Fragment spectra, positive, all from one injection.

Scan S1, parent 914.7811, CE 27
> 879.738;200 = C57H99O6+
> 658.505;348 = C40H68NO6+
> 657.499;148 = C41H69O6+
> 632.489;236 = C38H66NO6+
> 631.485;131 = C39H67O6+
> 617.505;314 = C39H69O5+
> 616.497;152
> 601.513;386 = C39H69O4+
> 600.503;135
> 599.499;1000 = C39H67O4+
> 597.484;312 = C39H65O4+
> 338.236;189
> 337.270;130 = C21H37O3+
> 337.233;359 = C20H33O4+
> 261.219;232 = C18H29O+
> 109.101;136 = C8H13+
> 95.085;198 = C7H11+
> 81.069;167 = C6H9+
Interpretation: Ion formula C57H104NO7+; adduct and structure open. RT = 13.3 min

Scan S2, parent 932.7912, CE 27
> 897.748;161 = C57H101O7+
> 635.520;76 = C39H71O6+
> 633.504;1000 = C39H69O6+
> 615.494;292 = C39H67O5+
> 603.530;830 = C39H71O4+
> 601.515;101 = C39H69O4+
> 351.250;178 = C21H35O4+
> 339.287;653 = C21H39O3+
> 295.225;176 = C18H31O3+
> 277.214;465 = C18H29O2+
> 265.251;151 = C18H33O+
> 149.131;70 = C11H17+
> 135.116;104 = C10H15+
> 121.100;102 = C9H13+
> 109.101;84 = C8H13+
> 97.101;71 = C7H13+
> 95.085;120 = C7H11+
> 81.069;91 = C6H9+
Interpretation: Best ion formula, uncertain: C57H106NO8+. RT = 13.3 min

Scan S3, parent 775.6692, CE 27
> 185.075;40
> 184.072;1000 = C5H15NO4P+
> 86.096;25
Interpretation: SM 39:0;O2, C44H91N2O6P, [M+H]+; sphingomyelin by its class-specific fragments. RT = 13.5 min

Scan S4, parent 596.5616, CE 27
> 578.583;951
> 340.355;459 = C22H46NO+
> 312.324;1000 = C20H42NO+
> 311.292;738 = C20H39O2+
> 297.276;269 = C19H37O2+
> 283.261;244 = C18H35O2+
> 265.251;492 = C18H33O+
> 256.262;190 = C16H34NO+
> 247.240;430 = C18H31+
> 245.224;65 = C18H29+
> 238.252;83 = C16H32N+
> 163.147;84 = C12H19+
> 149.131;108 = C11H17+
> 135.116;80 = C10H15+
> 109.101;68 = C8H13+
> 97.101;67 = C7H13+
> 95.085;83 = C7H11+
> 81.069;66 = C6H9+
Interpretation: Ion formula C37H74NO4+; adduct and structure open. RT = 13.2 min

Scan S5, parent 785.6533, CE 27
> 185.075;27
> 184.072;1000 = C5H15NO4P+
> 86.096;31
Interpretation: [M+H]+ of SM 40:2;O2, C45H89N2O6P (rule-based lipid annotation). RT = 13.3 min

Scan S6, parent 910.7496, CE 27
> 619.516;411
> 618.513;352
> 613.478;1000 = C39H65O5+
> 599.499;558 = C39H67O4+
> 597.483;186 = C39H65O4+
> 593.501;407
> 592.497;319
> 579.521;559
> 578.518;553
> 577.514;229 = C37H69O4+
> 280.233;212
> 279.230;253 = C18H31O2+
> 277.214;614 = C18H29O2+
> 135.116;156 = C10H15+
> 121.100;151 = C9H13+
> 109.101;172 = C8H13+
> 95.085;287 = C7H11+
> 81.069;245 = C6H9+
Interpretation: Ion formula C57H100NO7+; adduct and structure open. Likely class: Glycerolipids. RT = 13.3 min

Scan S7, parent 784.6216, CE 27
> 725.561;35
> 601.569;32
> 448.352;52 = C24H51NO4P+
> 337.271;167 = C21H37O3+
> 184.072;1000 = C5H15NO4P+
> 86.096;38
Interpretation: Likely formula C45H86NO7P ([M+H]+, ion C45H87NO7P+). Likely class: Glycerophospholipids. RT = 13.1 min

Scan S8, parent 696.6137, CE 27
> 661.597;32
> 577.515;753 = C37H69O4+
> 423.344;1000 = C26H47O4+
> 397.328;733 = C24H45O4+
> 265.251;90 = C18H33O+
> 247.239;23
> 239.235;53 = C16H31O+
> 135.116;23
> 123.116;32
> 121.100;33
> 109.100;51 = C8H13+
> 97.101;43 = C7H13+
> 95.085;74 = C7H11+
> 85.064;37
> 83.085;35
> 81.069;41 = C6H9+
Interpretation: Likely formula C42H78O6 ([M+NH4]+, ion C42H82NO6+). Likely class: Glycerolipids. RT = 13.5 min

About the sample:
Sample origin: Helicoverpa armigera
Acquired on: Thermo Fusion Tribrid Orbitrap
Method: positive mode
Treatment: artificial diet (control)
Material: whole larvae
Time: late response (48 h)
Medium: artificial diet
Run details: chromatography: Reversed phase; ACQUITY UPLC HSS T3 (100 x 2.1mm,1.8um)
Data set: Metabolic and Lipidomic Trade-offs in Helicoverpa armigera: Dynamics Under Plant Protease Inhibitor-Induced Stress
